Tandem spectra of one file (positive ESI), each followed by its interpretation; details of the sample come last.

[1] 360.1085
117.0334 | 4 = C8H5O+
121.0284 | 6 = C7H5O2+
145.0284 | 52 = C9H5O2+
149.0599 | 3
167.0340 | 72 = C8H7O4+ loss of C10H11NO3
177.0548 | 100 = C10H9O3+ loss of C8H9NO4
194.0815 | 7 = C10H12NO3+ loss of C8H6O4
-> Best ion formula, uncertain: C18H18NO7+.

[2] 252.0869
79.0539 | 19 = C6H7+ loss of C6H7NO5
87.0074 | 2
103.0539 | 4 = C8H7+ loss of C4H7NO5
104.0339 | 25 = C3H6NO3+ loss of C9H8O2
106.0648 | 38 = C7H8N+ loss of C5H6O5
107.0488 | 100 = C7H7O+ loss of C5H7NO4
131.0488 | 24 = C9H7O+ loss of C3H7NO4
132.0440 | 3
192.0654 | 6 = C10H10NO3+ loss of C2H4O2
-> C12H14NO5+; most likely C12H13NO5 as [M+H]+. No structure assigned.
Candidates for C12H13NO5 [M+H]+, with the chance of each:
22% O=C(O)CC(=O)NC(CC(=O)O)c1ccccc1 (in silico)
78% none of these

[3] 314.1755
58.0649 | 100 = C3H8N+
107.0488 | 89 = C7H7O+
121.0645 | 9 = C8H9O+ loss of C11H15NO2
137.0594 | 12 = C8H9O2+ loss of C11H15NO
143.0488 | 19 = C10H7O+ loss of C9H17NO2
145.0644 | 11 = C10H9O+ loss of C9H15NO2
147.0798 | 3 = C10H11O+ loss of C9H13NO2
175.0753 | 13 = C11H11O2+ loss of C8H13NO
209.0957 | 6 = C15H13O+ loss of C4H11NO2
237.0910 | 12 = C16H13O2+ loss of C3H11NO
239.1092 | 3
269.1176 | 31 = C17H17O3+ loss of C2H7N
271.1322 | 5 = C17H19O3+ loss of C2H5N
314.1749 | 44 = precursor
-> Putatively Lotusine (C19H24NO3, [M]+): COc1cc2c(cc1O)CC[N+](C)(C)C2Cc1ccc(O)cc1 Could also be Magnocurarine (COc1cc2c(cc1O)C(Cc1ccc(O)cc1)[N+](C)(C)CC2). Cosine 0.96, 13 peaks.

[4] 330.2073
60.0808 | 20 = C3H10N+
91.0542 | 5 = C7H7+
95.0492 | 10 = C6H7O+
107.0492 | 27 = C7H7O+
117.0699 | 8 = C9H9+
119.0492 | 21 = C8H7O+
119.0856 | 3
121.0648 | 100 = C8H9O+
133.0650 | 7 = C9H9O+ loss of C11H19NO2
137.0598 | 19 = C8H9O2+ loss of C12H19NO
145.0648 | 31 = C10H9O+ loss of C10H19NO2
147.0805 | 66 = C10H11O+ loss of C10H17NO2
149.0598 | 22 = C9H9O2+ loss of C11H19NO
149.0960 | 8 = C10H13O+ loss of C10H15NO2
151.0754 | 75 = C9H11O2+ loss of C11H17NO
163.0752 | 5 = C10H11O2+ loss of C10H17NO
177.0912 | 24 = C11H13O2+ loss of C9H15NO
183.0806 | 9 = C13H11O+ loss of C7H17NO2
193.1012 | 5
210.0674 | 6
211.0758 | 9
211.1121 | 63 = C15H15O+ loss of C5H13NO2
213.0914 | 5 = C14H13O2+ loss of C6H15NO
221.0967 | 9
239.1069 | 58
242.0939 | 8
253.1222 | 3
271.1333 | 45 = C17H19O3+ loss of C3H9N
-> The ion is C20H28NO3+.

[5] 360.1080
117.0332 | 5 = C8H5O+
121.0282 | 6 = C7H5O2+
145.0282 | 51 = C9H5O2+
149.0595 | 2
167.0338 | 72 = C8H7O4+ loss of C10H11NO3
177.0546 | 100 = C10H9O3+ loss of C8H9NO4
194.0812 | 8 = C10H12NO3+ loss of C8H6O4
-> Best ion formula, uncertain: C18H18NO7+.

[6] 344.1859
58.0648 | 100 = C3H8N+
107.0487 | 37 = C7H7O+
121.0643 | 8 = C8H9O+
145.0642 | 8 = C10H9O+ loss of C10H17NO3
167.0699 | 6 = C9H11O3+ loss of C11H15NO
173.0595 | 9 = C11H9O2+ loss of C9H17NO2
193.0862 | 2 = C11H13O3+ loss of C9H13NO
205.0862 | 5 = C12H13O3+ loss of C8H13NO
207.1020 | 2 = C12H15O3+ loss of C8H11NO
222.1111 | 2 = C12H16NO3+ loss of C8H10O
239.1071 | 2 = C16H15O2+ loss of C4H11NO2
267.1009 | 9 = C17H15O3+ loss of C3H11NO
268.1076 | 3
284.1062 | 2
299.1277 | 17 = C18H19O4+ loss of C2H7N
301.1431 | 8 = C18H21O4+ loss of C2H5N
344.1855 | 30 = precursor
-> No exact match. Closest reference: Lotusine, COc1cc2c(cc1O)CC[N+](C)(C)C2Cc1ccc(O)cc1 ([M]+ 314.1751), shifted by +30.0106 (+CH2O). (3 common, 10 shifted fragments) That gives C20H26NO4+. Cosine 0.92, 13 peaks.

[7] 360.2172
135.0440 | 2
137.0595 | 7 = C8H9O2+
160.0880 | 3
162.0675 | 4
163.0753 | 4 = C10H11O2+ loss of C11H19NO2
176.0832 | 11 = C11H12O2+•
177.0909 | 100 = C11H13O2+ loss of C10H17NO2
191.1065 | 34 = C12H15O2+ loss of C9H15NO2
192.1143 | 18 = C12H16O2+•
252.1139 | 2
-> Best ion formula, uncertain: C21H30NO4+.

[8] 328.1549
58.0647 | 22 = C3H8N+
121.0648 | 3
137.0229 | 14 = C7H5O3+ loss of C12H17NO
154.0487 | 4 = C7H8NO3+ loss of C12H14O
158.1472 | 2
160.9246 | 2
174.0904 | 2
206.1163 | 3
218.9716 | 2
237.0905 | 5 = C16H13O2+ loss of C3H9NO2
251.0699 | 22 = C16H11O3+ loss of C3H11NO
252.0781 | 3
253.0491 | 2
255.1010 | 11 = C16H15O3+ loss of C3H7NO
265.0854 | 9 = C17H13O3+ loss of C2H9NO
268.0718 | 7
283.0965 | 100 = C17H15O4+ loss of C2H7N
297.1137 | 2
-> The ion is C19H22NO4+.

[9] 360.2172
135.0438 | 2
137.0594 | 7 = C8H9O2+
160.0881 | 3
162.0674 | 4
163.0751 | 4 = C10H11O2+ loss of C11H19NO2
176.0831 | 11 = C11H12O2+•
177.0909 | 100 = C11H13O2+ loss of C10H17NO2
191.1065 | 33 = C12H15O2+ loss of C9H15NO2
192.1143 | 18 = C12H16O2+•
-> Best ion formula, uncertain: C21H30NO4+.

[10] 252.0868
79.0539 | 20 = C6H7+ loss of C6H7NO5
87.0070 | 2
103.0538 | 4
104.0338 | 23 = C3H6NO3+ loss of C9H8O2
106.0648 | 35 = C7H8N+ loss of C5H6O5
107.0488 | 100 = C7H7O+ loss of C5H7NO4
131.0488 | 24 = C9H7O+ loss of C3H7NO4
132.0446 | 3
192.0654 | 5 = C10H10NO3+ loss of C2H4O2
-> C12H14NO5+; most likely C12H13NO5 as [M+H]+. No structure assigned.
Candidates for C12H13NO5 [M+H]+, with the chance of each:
22% O=C(O)CC(=O)NC(CC(=O)O)c1ccccc1 (in silico)
78% none of these

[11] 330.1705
137.0596 | 32 = C8H9O2+ from *Cc1ccc(OC)c(O)c1
143.0491 | 17 = C10H7O+ loss of C9H17NO3
151.0754 | 6 = C9H11O2+ loss of C10H13NO2
175.0755 | 23 = C11H11O2+ loss of C8H13NO2
177.0787 | 2
192.1020 | 100 = C11H14NO2+ from *C1c2cc(O)c(OC)cc2CCN1C
235.0752 | 2 = C16H11O2+ loss of C3H13NO2
239.1071 | 2 = C16H15O2+ loss of C3H9NO2
267.1014 | 5 = C17H15O3+ loss of C2H9NO
299.1283 | 6
330.1701 | 4 = precursor
-> [M+H]+ of Reticuline (C19H23NO4); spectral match. COc1ccc(CC2c3cc(O)c(OC)cc3CCN2C)cc1O.

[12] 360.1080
117.0331 | 5 = C8H5O+
121.0280 | 6 = C7H5O2+
145.0281 | 51 = C9H5O2+
149.0594 | 2
151.0751 | 2
167.0337 | 72 = C8H7O4+ loss of C10H11NO3
177.0545 | 100 = C10H9O3+ loss of C8H9NO4
194.0811 | 8 = C10H12NO3+ loss of C8H6O4
-> Best ion formula, uncertain: C18H18NO7+.

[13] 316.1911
58.0649 | 30 = C3H8N+
95.0492 | 8 = C6H7O+
107.0489 | 29 = C7H7O+
117.0691 | 6 = C9H9+ loss of C10H17NO3
119.0490 | 21 = C8H7O+ loss of C11H19NO2
121.0646 | 100 = C8H9O+ loss of C11H17NO2
137.0594 | 23 = C8H9O2+ loss of C11H17NO
145.0644 | 31 = C10H9O+ loss of C9H17NO2
147.0802 | 52 = C10H11O+ loss of C9H15NO2
149.0594 | 21 = C9H9O2+ loss of C10H17NO
151.0751 | 71 = C9H11O2+ loss of C10H15NO
177.0912 | 15 = C11H13O2+ loss of C8H13NO
178.0864 | 21 = C10H12NO2+ loss of C9H14O
183.0800 | 16 = C13H11O+ loss of C6H15NO2
211.1120 | 65 = C15H15O+ loss of C4H11NO2
239.1066 | 61 = C16H15O2+ loss of C3H11NO
242.0940 | 11 = C15H14O3+•
271.1327 | 30 = C17H19O3+ loss of C2H7N
301.1021 | 7
-> C19H26NO3+; most likely C19H25NO3 as [M+H]+. No structure assigned. Class: Stilbenes.

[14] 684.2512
69.0332 | 18 = C4H5O+
85.0282 | 13 = C4H5O2+
87.0437 | 21 = C4H7O2+
97.0282 | 21 = C5H5O2+
115.0387 | 27 = C5H7O3+
127.0389 | 3
133.0491 | 13 = C5H9O4+
137.0595 | 100 = C8H9O2+
175.0757 | 4 = C11H11O2+
189.0541 | 3
201.0551 | 9 = C12H9O3+
207.0654 | 12 = C11H11O4+
219.0648 | 5 = C12H11O4+
231.0636 | 4
265.0864 | 12 = C17H13O3+
293.0811 | 18 = C18H13O4+
293.8405 | 3
297.1128 | 14
305.0795 | 5 = C19H13O4+
307.0971 | 24
309.1090 | 4
325.1079 | 69
337.1067 | 12 = C20H17O5+
343.1177 | 17 = C19H19O6+
-> C31H42NO16+; most likely C31H38O16 as [M+NH4]+. No structure assigned.

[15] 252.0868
79.0539 | 21 = C6H7+ loss of C6H7NO5
87.0073 | 2
103.0539 | 4 = C8H7+ loss of C4H7NO5
104.0339 | 24 = C3H6NO3+ loss of C9H8O2
106.0648 | 39 = C7H8N+ loss of C5H6O5
107.0488 | 100 = C7H7O+ loss of C5H7NO4
131.0489 | 25 = C9H7O+ loss of C3H7NO4
132.0441 | 3
192.0654 | 6 = C10H10NO3+ loss of C2H4O2
-> C12H14NO5+; most likely C12H13NO5 as [M+H]+. No structure assigned. Class: Phenylpropanoic acids.
Candidates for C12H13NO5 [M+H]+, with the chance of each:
22% O=C(O)CC(=O)NC(CC(=O)O)c1ccccc1 (in silico)
78% none of these

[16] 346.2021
135.0443 | 8 = C8H7O2+
137.0595 | 100 = C8H9O2+
145.0648 | 17 = C10H9O+
149.0589 | 8 = C9H9O2+ loss of C11H19NO2
151.0753 | 40 = C9H11O2+ loss of C11H17NO2
163.0756 | 26 = C10H11O2+ loss of C10H17NO2
177.0912 | 28 = C11H13O2+ loss of C9H15NO2
209.0968 | 9
227.1073 | 19
237.0910 | 13
255.1017 | 21
258.0914 | 8
287.1281 | 30 = C17H19O4+ loss of C3H9N
302.2680 | 8
-> The ion is C20H28NO4+.

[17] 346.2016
91.0542 | 5 = C7H7+
107.0490 | 2
117.0698 | 6 = C9H9+
119.0491 | 5 = C8H7O+
123.0439 | 8 = C7H7O2+
131.0492 | 2
135.0441 | 8 = C8H7O2+
137.0596 | 100 = C8H9O2+
145.0647 | 18 = C10H9O+
149.0596 | 11 = C9H9O2+ loss of C11H19NO2
151.0753 | 46 = C9H11O2+ loss of C11H17NO2
161.0598 | 2
163.0754 | 25 = C10H11O2+ loss of C10H17NO2
165.0911 | 4
177.0911 | 33 = C11H13O2+ loss of C9H15NO2
181.1012 | 2
209.0962 | 11
227.1068 | 20 = C15H15O2+ loss of C5H13NO2
237.0910 | 13
241.1224 | 8 = C16H17O2+ loss of C4H11NO2
255.1015 | 21
258.0883 | 4
269.1172 | 7 = C17H17O3+ loss of C3H11NO
287.1280 | 32 = C17H19O4+ loss of C3H9N
346.2008 | 3 = precursor
-> The ion is C20H28NO4+.

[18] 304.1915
137.0595 | 6 = C8H9O2+ loss of C10H17NO
164.0706 | 11 = C9H10NO2+ loss of C9H16O
204.1020 | 6 = C12H14NO2+ loss of C6H12O
208.8831 | 3
226.8940 | 2
246.1488 | 100 = C15H20NO2+ loss of C3H6O
304.1912 | 25 = precursor
-> The ion is C18H26NO3+.

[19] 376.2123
58.0651 | 12 = C3H8N+
163.0755 | 7 = C10H11O2+
164.0833 | 53 = C10H12O2+•
177.0911 | 13 = C11H13O2+ loss of C10H17NO3
178.0990 | 100 = C11H14O2+•
191.1068 | 3
192.1146 | 21 = C12H16O2+•
209.1414 | 5
222.1491 | 94 = C13H20NO2+ loss of C8H10O3
237.1725 | 71 = C14H23NO2+•
343.2145 | 2
-> Best ion formula, uncertain: C21H30NO5+.

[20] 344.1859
58.0649 | 100 = C3H8N+
107.0488 | 42 = C7H7O+
121.0643 | 8 = C8H9O+
145.0646 | 9 = C10H9O+ loss of C10H17NO3
147.0793 | 2 = C10H11O+ loss of C10H15NO3
167.0702 | 6 = C9H11O3+ loss of C11H15NO
173.0599 | 8 = C11H9O2+ loss of C9H17NO2
181.0857 | 3 = C10H13O3+ loss of C10H13NO
193.0861 | 3 = C11H13O3+ loss of C9H13NO
205.0864 | 7 = C12H13O3+ loss of C8H13NO
207.0793 | 2
222.1122 | 4 = C12H16NO3+ loss of C8H10O
237.0896 | 2
239.1053 | 2 = C16H15O2+ loss of C4H11NO2
267.1015 | 10 = C17H15O3+ loss of C3H11NO
268.1079 | 3
284.1021 | 3
299.1279 | 17 = C18H19O4+ loss of C2H7N
301.1439 | 6
344.1855 | 27 = precursor
-> Level 3: related to the [M]+ ion of Lotusine, COc1cc2c(cc1O)CC[N+](C)(C)C2Cc1ccc(O)cc1, with +CH2O (+30.0106 Da). 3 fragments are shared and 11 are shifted. That gives C20H26NO4+. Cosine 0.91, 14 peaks.
